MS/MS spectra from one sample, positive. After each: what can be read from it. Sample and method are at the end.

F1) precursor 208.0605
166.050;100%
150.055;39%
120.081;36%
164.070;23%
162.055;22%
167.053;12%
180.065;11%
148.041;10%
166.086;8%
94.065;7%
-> Ion formula C10H10NO4+; adduct and structure open. tR 2.3 min.
Assigned peaks: 180.065 = C9H10NO3+ loss of CO; 166.050 = C8H8NO3+ loss of C2H2O; 164.070 = C9H10NO2+ loss of CO2; 162.055 = C9H8NO2+ loss of CH2O2; 150.055 = C8H8NO2+ loss of C2H2O2; 120.081 = C8H10N+ loss of C2O4; 94.065 = C6H8N+

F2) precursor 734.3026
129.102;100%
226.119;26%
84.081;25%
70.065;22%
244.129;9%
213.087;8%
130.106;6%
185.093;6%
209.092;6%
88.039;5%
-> Ion formula C29H48N7O13S+; adduct and structure open. tR 1.6 min.
Assigned peaks: 226.119 = C10H16N3O3+; 209.092 = C10H13N2O3+; 185.093 = C8H13N2O3+; 129.102 = C6H13N2O+; 88.039 = C3H6NO2+; 84.081 = C5H10N+; 70.065 = C4H8N+

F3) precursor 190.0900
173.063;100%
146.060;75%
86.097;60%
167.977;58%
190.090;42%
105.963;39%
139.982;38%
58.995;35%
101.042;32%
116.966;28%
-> Ion C8H16NO2S+, likely [M+H]+ of C8H15NO2S; structure open. tR 1.7 min.
Assigned peaks: 190.090 = precursor; 173.063 = C8H13O2S+ loss of NH3; 101.042 = C5H9S+ loss of C3H7NO2; 86.097 = C5H12N+; 58.995 = C2H3S+
Chance of each structure for C8H15NO2S [M+H]+: 2-(2-methylpropyl)-1,3-thiazolidine-4-carboxylic acid, CC(C)CC1NC(C(=O)O)CS1: 45%; 2-butyl-1,3-thiazolidine-4-carboxylic acid, CCCCC1NC(C(=O)O)CS1: 6%; none of these: 49%

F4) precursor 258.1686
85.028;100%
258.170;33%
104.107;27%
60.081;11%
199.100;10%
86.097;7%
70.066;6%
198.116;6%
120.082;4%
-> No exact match. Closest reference: CAR 5:0 ([M]+ 246.1700), shifted by +12.0000 (+C). That gives C13H24NO4+. Treat the relationship as a lead only. tR 2.1 min.
Assigned peaks: 258.170 = precursor; 85.028 = C4H5O2+; 70.066 = C4H8N+; 60.081 = C3H10N+

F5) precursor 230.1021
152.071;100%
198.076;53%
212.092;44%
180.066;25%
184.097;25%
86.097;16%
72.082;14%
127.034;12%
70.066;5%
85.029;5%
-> Ion C10H16NO5+, likely [M+H]+ of C10H15NO5; structure open. tR 1.8 min.
Assigned peaks: 212.092 = C10H14NO4+ loss of H2O; 198.076 = C9H12NO4+ loss of CH4O; 184.097 = C9H14NO3+ loss of CH2O2; 180.066 = C9H10NO3+ loss of CH6O2; 152.071 = C8H10NO2+ loss of C2H6O3; 86.097 = C5H12N+; 85.029 = C4H5O2+; 72.082 = C4H10N+; 70.066 = C4H8N+

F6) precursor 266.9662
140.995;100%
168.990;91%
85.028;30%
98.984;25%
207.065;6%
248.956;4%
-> Ion C3H9O10P2+, likely [M+H]+ of C3H8O10P2; structure open. tR 1.9 min.
Assigned peaks: 248.956 = C3H7O9P2+ loss of H2O; 168.990 = C3H6O6P+ loss of H3PO4; 140.995 = C2H6O5P+; 98.984 = H4O4P+
Chance of each structure for C3H8O10P2 [M+H]+: 1,3-Bisphosphoglyceric acid, O=C(OP(=O)(O)O)C(O)COP(=O)(O)O: 50%; 2,3-Bisphosphoglyceric acid, O=C(O)C(COP(=O)(O)O)OP(=O)(O)O: 23%; phosphono 3-hydroxy-2-phosphonooxypropanoate, O=C(OP(=O)(O)O)C(CO)OP(=O)(O)O: 8%; none of these: 19%

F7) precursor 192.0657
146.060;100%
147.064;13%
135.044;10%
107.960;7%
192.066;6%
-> Ion C10H10NO3+, likely [M+H]+ of C10H9NO3; structure open. tR 1.7 min.
Assigned peaks: 192.066 = precursor; 146.060 = C9H8NO+ loss of CH2O2; 135.044 = C8H7O2+ loss of C2H3NO
Chance of each structure for C10H9NO3 [M+H]+: (2-oxo-2,3-dihydro-1H-indol-3-yl)acetic acid, O=C(O)CC1C(O)=Nc2ccccc21: 22%; 3-oxo-2,4-dihydro-1H-quinoline-2-carboxylic acid, O=C(O)C1Nc2ccccc2CC1=O: 6%; 2-oxo-1,2,3,4-tetrahydroquinoline-4-carboxylic acid, O=C(O)C1CC(O)=Nc2ccccc21: 3%; 5-hydroxyindole-3-acetic acid, O=C(O)Cc1c[nH]c2ccc(O)cc12: 3%; none of these: 66%

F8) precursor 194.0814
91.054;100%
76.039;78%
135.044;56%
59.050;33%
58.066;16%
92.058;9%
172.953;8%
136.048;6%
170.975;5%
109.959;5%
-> C10H11NO3, seen as [M+H]+; assigned to Phenylacetylglycine, O=C(O)CNC(=O)Cc1ccccc1. tR 1.9 min.
Assigned peaks: 135.044 = C8H7O2+ loss of C2H5NO; 91.054 = C7H7+ benzyl/tropylium; 76.039 = C2H6NO2+; 59.050 = C3H7O+; 58.066 = C3H8N+
Chance of each structure for C10H11NO3 [M+H]+: Phenylacetylglycine, O=C(O)CNC(=O)Cc1ccccc1: 90%; none of these: 10%

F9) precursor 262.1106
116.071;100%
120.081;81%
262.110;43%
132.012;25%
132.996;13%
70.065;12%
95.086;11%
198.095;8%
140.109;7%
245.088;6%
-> Ion C11H20NO4S+, likely [M+H]+ of C11H19NO4S; structure open. Class: Carboxylic acids and derivatives. tR 2.0 min.
Assigned peaks: 262.110 = precursor; 198.095 = C10H16NOS+ loss of CH2O2 + H2O; 132.996 = C4H5O3S+; 132.012 = C4H6NO2S+; 120.081 = C8H10N+; 116.071 = C5H10NO2+; 95.086 = C7H11+; 70.065 = C4H8N+
Chance of each structure for C11H19NO4S [M+H]+: O=C(O)CCCCCCC1NC(C(=O)O)CS1 (in silico): 15%; none of these: 85%

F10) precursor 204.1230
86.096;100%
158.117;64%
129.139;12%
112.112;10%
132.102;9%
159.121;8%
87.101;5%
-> Ion formula C9H18NO4+; adduct and structure open. Class: Carboxylic acids and derivatives. tR 2.3 min.
Assigned peaks: 158.117 = C8H16NO2+ loss of CH2O2; 132.102 = C6H14NO2+ loss of C3H4O2; 112.112 = C7H14N+ loss of C2H4O4; 86.096 = C5H12N+

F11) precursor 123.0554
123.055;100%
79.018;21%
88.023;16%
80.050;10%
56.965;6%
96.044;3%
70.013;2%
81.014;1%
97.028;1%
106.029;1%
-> Ion C6H7N2O+, likely [M+H]+ of C6H6N2O; structure open. Class: Pyridines and derivatives. tR 1.4 min.
Assigned peaks: 123.055 = precursor; 106.029 = C6H4NO+ loss of NH3; 96.044 = C5H6NO+ loss of HCN; 80.050 = C5H6N+ loss of HNCO; 79.018 = C5H3O+ loss of CH4N2
Chance of each structure for C6H6N2O [M+H]+: Nicotinamide, NC(=O)c1cccnc1: 42%; none of these: 58%

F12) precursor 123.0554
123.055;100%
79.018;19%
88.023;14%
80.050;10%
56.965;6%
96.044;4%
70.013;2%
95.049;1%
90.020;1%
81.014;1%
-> Ion C6H7N2O+, likely [M+H]+ of C6H6N2O; structure open. Class: Pyridines and derivatives. tR 2.0 min.
Assigned peaks: 123.055 = precursor; 96.044 = C5H6NO+ loss of HCN; 80.050 = C5H6N+ loss of HNCO; 79.018 = C5H3O+ loss of CH4N2
Chance of each structure for C6H6N2O [M+H]+: Nicotinamide, NC(=O)c1cccnc1: 42%; none of these: 58%

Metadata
Sample origin: Mus musculus
Acquired on: Q-Exactive
Preparation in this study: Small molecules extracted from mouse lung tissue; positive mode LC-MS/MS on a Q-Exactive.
Medium: high-fat diet
Treatment: air control
Material: lung tissue
Method: positive mode LC-MS/MS, Q-Exactive
Setting: On counter
Genotype: LDLR knockout
Time: 8 weeks
Latitude and longitude as deposited: 32.84 N, 117.26 W
Project: Mouse Lung Tissue Extract
Repository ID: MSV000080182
